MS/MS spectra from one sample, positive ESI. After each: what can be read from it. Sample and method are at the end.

{"Spectrum": "S1", "PrecMz": 407.3264, "Z": "1+", "peak_mz": [67.054, 79.054, 81.070, 84.081, 93.070, 95.085, 107.085, 129.102, 130.086, 147.113, 407.326], "int": [48, 51, 50, 1000, 61, 38, 34, 252, 216, 84, 448], "assignment": ["C5H7+", "C6H7+", "C6H9+", "C5H10N+", "C7H9+", "", "", "C6H13N2O+", "C6H12NO2+", "C6H15N2O2+", "precursor"]}
Interpretation: Ion C24H43N2O3+, likely [M+H]+ of C24H42N2O3; structure open. (p = 0.95). Observed at 380 s.

{"Spectrum": "S2", "PrecMz": 435.3328, "Z": "1+", "peak_mz": [55.054, 60.056, 67.054, 69.070, 70.065, 71.049, 72.081, 79.054, 81.070, 91.054, 93.070, 95.085, 105.070, 107.085, 109.101, 112.087, 114.102, 115.086, 116.071, 119.085, 121.101, 130.098, 133.101, 135.116, 158.092, 175.119, 376.282, 435.332], "int": [28, 86, 77, 26, 510, 28, 43, 55, 73, 35, 76, 53, 29, 45, 30, 132, 22, 61, 176, 28, 30, 46, 21, 26, 195, 122, 30, 1000], "assignment": ["C4H7+", "", "C5H7+", "C5H9+", "C4H8N+", "C4H7O+", "C4H10N+", "C6H7+", "C6H9+", "C7H7+", "C7H9+", "C7H11+", "C8H9+", "C8H11+", "C8H13+", "C5H10N3+", "C5H12N3+", "C5H11N2O+", "C5H10NO2+", "C9H11+", "C9H13+", "C5H12N3O+", "C10H13+", "C10H15+", "C6H12N3O2+", "C6H15N4O2+", "", "precursor"]}
Interpretation: Ion C24H43N4O3+, likely [M+H]+ of C24H42N4O3; structure open. (p = 0.98). Observed at 383 s.

{"Spectrum": "S3", "PrecMz": 505.3513, "Z": "1+", "peak_mz": [55.054, 67.054, 69.070, 71.086, 76.022, 79.054, 81.070, 91.054, 93.070, 95.086, 105.070, 107.085, 109.101, 116.016, 117.070, 119.086, 121.101, 131.085, 133.101, 145.101, 159.117, 161.132, 162.022, 179.048, 201.127, 469.329, 487.341, 505.349], "int": [201, 435, 338, 170, 379, 331, 590, 400, 355, 491, 417, 374, 364, 179, 232, 383, 272, 246, 239, 231, 193, 175, 410, 477, 208, 227, 1000, 240], "assignment": ["C4H7+", "C5H7+", "C5H9+", "C5H11+", "", "C6H7+", "C6H9+", "C7H7+", "C7H9+", "C7H11+", "C8H9+", "C8H11+", "C8H13+", "", "C9H9+", "C9H11+", "C9H13+", "C10H11+", "C10H13+", "C11H13+", "C12H15+", "C12H17+", "", "C13H7O+", "C14H17O+", "C30H45O4+ (loss of 2 H2O)", "C30H47O5+ (loss of H2O)", "precursor"]}
Interpretation: Tentative composition C30H49O6+. (p = 0.71). Observed at 384 s.

{"Spectrum": "S4", "PrecMz": 392.2905, "Z": "1+", "peak_mz": [81.070, 83.060, 93.044, 95.060, 110.071, 156.077, 179.034, 374.278, 392.290], "int": [33, 46, 40, 44, 1000, 386, 35, 34, 363], "assignment": ["", "C4H7N2+", "C5H5N2+", "C5H7N2+", "C5H8N3+", "C6H10N3O2+", "", "", "precursor"]}
Interpretation: Ion C22H38N3O3+, likely [M+H]+ of C22H37N3O3; structure open. (p = 0.97). Observed at 385 s.

{"Spectrum": "S5", "PrecMz": 510.3788, "Z": "1+", "peak_mz": [67.054, 69.070, 79.054, 81.070, 91.054, 93.070, 95.085, 97.065, 105.070, 107.049, 107.085, 109.065, 109.101, 119.085, 121.101, 123.117, 133.101, 135.117, 145.101, 147.117, 159.117, 163.112, 177.127, 205.122, 223.132, 439.319, 457.331, 475.343], "int": [175, 194, 172, 360, 160, 300, 280, 252, 338, 204, 779, 200, 203, 344, 193, 275, 214, 272, 774, 281, 274, 585, 177, 1000, 559, 372, 714, 375], "assignment": ["C5H7+", "C5H9+", "C6H7+", "C6H9+", "C7H7+", "C7H9+", "C7H11+", "C6H9O+", "C8H9+", "C7H7O+", "C8H11+", "C7H9O+", "C8H13+", "C9H11+", "C9H13+", "C9H15+", "C10H13+", "C10H15+", "C11H13+", "C11H15+", "C12H15+", "C11H15O+", "C12H17O+", "C13H17O2+", "C13H19O3+", "C29H43O3+ (loss of H9NO3)", "C29H45O4+ (loss of 2 H2O + NH3)", "C29H47O5+ (loss of H2O + NH3)"]}
Interpretation: Composition C29H52NO6+; not identified further. (p = 0.96). Observed at 390 s.

{"Spectrum": "S6", "PrecMz": 347.2217, "Z": "1+", "peak_mz": [55.054, 67.054, 69.070, 79.054, 81.070, 83.085, 91.054, 93.070, 95.085, 105.070, 107.085, 109.101, 121.101, 123.117, 133.101, 135.117, 147.117, 149.096, 149.132, 165.091, 203.106, 261.221, 279.231, 293.245, 311.199, 311.258, 329.210, 347.222], "int": [308, 779, 430, 233, 1000, 182, 201, 454, 759, 181, 314, 371, 257, 184, 144, 179, 164, 232, 161, 823, 441, 171, 846, 282, 176, 270, 297, 426], "assignment": ["C4H7+", "C5H7+", "C5H9+", "C6H7+", "C6H9+", "C6H11+", "C7H7+", "C7H9+", "C7H11+", "C8H9+", "C8H11+", "C8H13+", "C9H13+", "C9H15+", "C10H13+", "C10H15+", "C11H15+", "C10H13O+", "C11H17+", "C10H13O2+", "C13H15O2+", "C18H29O+ (loss of C3H2O3)", "", "", "C21H27O2+ (loss of 2 H2O)", "", "C21H29O3+ (loss of H2O)", "precursor"]}
Interpretation: Composition C21H31O4+; not identified further. (p = 0.99). Observed at 391 s.

{"Spectrum": "S7", "PrecMz": 437.3481, "Z": "1+", "peak_mz": [55.054, 60.056, 67.054, 69.070, 70.065, 71.049, 72.081, 79.054, 81.070, 91.054, 93.070, 95.085, 97.076, 107.086, 109.101, 112.087, 113.071, 114.102, 115.086, 116.070, 130.097, 158.092, 175.119, 378.299, 420.322, 437.348], "int": [34, 96, 110, 39, 561, 32, 57, 30, 107, 17, 34, 85, 21, 20, 30, 157, 17, 34, 75, 201, 47, 232, 125, 50, 29, 1000], "assignment": ["C4H7+", "", "C5H7+", "C5H9+", "C4H8N+", "C4H7O+", "C4H10N+", "C6H7+", "C6H9+", "", "C7H9+", "C7H11+", "", "", "C8H13+", "C5H10N3+", "", "C5H12N3+", "C5H11N2O+", "C5H10NO2+", "C5H12N3O+", "C6H12N3O2+", "C6H15N4O2+", "C23H40NO3+ (loss of CH5N3)", "C24H42N3O3+ (loss of NH3)", "precursor"]}
Interpretation: Ion C24H45N4O3+, likely [M+H]+ of C24H44N4O3; structure open. (p = 0.99). Observed at 395 s.

{"Spectrum": "S8", "PrecMz": 332.2790, "Z": "1+", "peak_mz": [55.054, 57.070, 67.054, 69.070, 71.086, 79.054, 81.070, 83.085, 85.101, 91.054, 93.070, 95.085, 97.101, 99.080, 107.086, 109.102, 113.096, 119.086, 121.101, 123.117, 139.111, 147.117, 151.075, 203.127, 259.188, 261.221, 279.231, 297.241], "int": [154, 108, 475, 302, 211, 161, 675, 155, 179, 89, 192, 486, 97, 145, 169, 191, 188, 91, 188, 94, 203, 131, 227, 231, 241, 116, 1000, 88], "assignment": ["C4H7+", "C4H9+", "C5H7+", "C5H9+", "C5H11+", "C6H7+", "C6H9+", "C6H11+", "C6H13+", "C7H7+", "C7H9+", "C7H11+", "C7H13+", "C6H11O+", "C8H11+", "C8H13+", "C7H13O+", "C9H11+", "C9H13+", "C9H15+", "C9H15O+", "C11H15+", "C9H11O2+", "C10H19O4+", "", "C18H29O+ (loss of H9NO3)", "C18H31O2+ (loss of 2 H2O + NH3)", "C18H33O3+ (loss of H2O + NH3)"]}
Interpretation: Ion C18H38NO4+, likely [M+NH4]+ of C18H34O4; structure open. (p = 0.96). Observed at 395 s.

{"Spectrum": "S9", "PrecMz": 304.2997, "Z": "1+", "peak_mz": [58.065, 91.054, 113.060, 212.237, 304.300], "int": [336, 1000, 99, 209, 1000], "assignment": ["C3H8N+", "C7H7+", "", "C14H30N+ (loss of C7H8)", "precursor"]}
Interpretation: Composition C21H38N+; not identified further. (p = 1.00). Observed at 398 s.

{"Spectrum": "S10", "PrecMz": 327.2524, "Z": "1+", "peak_mz": [55.018, 55.054, 67.054, 69.070, 71.049, 71.086, 79.054, 81.070, 83.085, 91.054, 93.070, 95.085, 97.101, 99.080, 105.070, 107.086, 109.101, 119.086, 121.101, 123.117, 125.096, 133.101, 135.117, 141.127, 169.122, 259.206, 277.215, 295.226], "int": [107, 231, 473, 203, 140, 373, 263, 391, 133, 116, 283, 297, 143, 300, 118, 201, 265, 107, 131, 105, 162, 147, 163, 347, 187, 114, 469, 1000], "assignment": ["", "C4H7+", "C5H7+", "C5H9+", "C4H7O+", "C5H11+", "C6H7+", "C6H9+", "C6H11+", "C7H7+", "C7H9+", "C7H11+", "C7H13+", "C6H11O+", "C8H9+", "C8H11+", "C8H13+", "C9H11+", "C9H13+", "C9H15+", "C8H13O+", "C10H13+", "C10H15+", "C9H17O+", "C10H17O2+", "", "", ""]}
Interpretation: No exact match. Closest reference: FA 18:1;O2 ([M+H-H2O]+ 297.2424), shifted by +30.0106 (+CH2O). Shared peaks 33, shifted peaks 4. That gives C19H35O4+. The link is tentative. Observed at 398 s.

{"Spectrum": "S11", "PrecMz": 279.1953, "Z": "1+", "peak_mz": [55.054, 67.054, 71.085, 79.054, 81.070, 91.054, 93.070, 95.049, 95.085, 99.080, 105.070, 107.086, 117.070, 119.086, 121.065, 131.085, 135.117, 141.091, 145.101, 147.080, 149.023, 151.112, 163.112, 177.127, 201.046, 219.057, 261.184, 279.196], "int": [168, 441, 1000, 383, 580, 230, 263, 134, 373, 898, 185, 104, 147, 171, 217, 91, 145, 98, 223, 266, 502, 460, 784, 453, 305, 453, 164, 131], "assignment": ["C4H7+", "C5H7+", "C5H11+", "C6H7+", "C6H9+", "C7H7+", "C7H9+", "C6H7O+", "C7H11+", "C6H11O+", "C8H9+", "C8H11+", "C9H9+", "C9H11+", "C8H9O+", "C10H11+", "C10H15+", "C8H13O2+", "C11H13+", "C10H11O+", "", "C10H15O+", "C11H15O+", "C12H17O+", "", "", "C17H25O2+ (loss of H2O)", "precursor"]}
Interpretation: Composition C17H27O3+; not identified further. (p = 1.00). Observed at 413 s.

{"Spectrum": "S12", "PrecMz": 496.3993, "Z": "1+", "peak_mz": [55.054, 67.054, 69.070, 70.065, 79.054, 81.070, 83.085, 84.081, 91.054, 93.070, 95.085, 105.070, 107.085, 109.101, 119.085, 121.101, 131.086, 133.101, 145.101, 147.117, 149.096, 159.117, 161.132, 165.091, 173.133, 331.263, 425.340, 443.351], "int": [128, 117, 225, 124, 100, 290, 102, 84, 75, 225, 246, 162, 267, 191, 189, 108, 66, 196, 134, 131, 149, 138, 122, 140, 103, 78, 442, 1000], "assignment": ["C4H7+", "C5H7+", "C5H9+", "", "C6H7+", "C6H9+", "C6H11+", "", "C7H7+", "C7H9+", "C7H11+", "C8H9+", "C8H11+", "C8H13+", "C9H11+", "C9H13+", "C10H11+", "C10H13+", "C11H13+", "C11H15+", "C10H13O+", "C12H15+", "C12H17+", "C10H13O2+", "C13H17+", "", "C29H45O2+ (loss of H9NO3)", "C29H47O3+ (loss of 2 H2O + NH3)"]}
Interpretation: Composition C29H54NO5+; not identified further. (p = 1.00). Observed at 413 s.

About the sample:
Sample origin: Mus musculus
MS platform: Q Exactive
Project: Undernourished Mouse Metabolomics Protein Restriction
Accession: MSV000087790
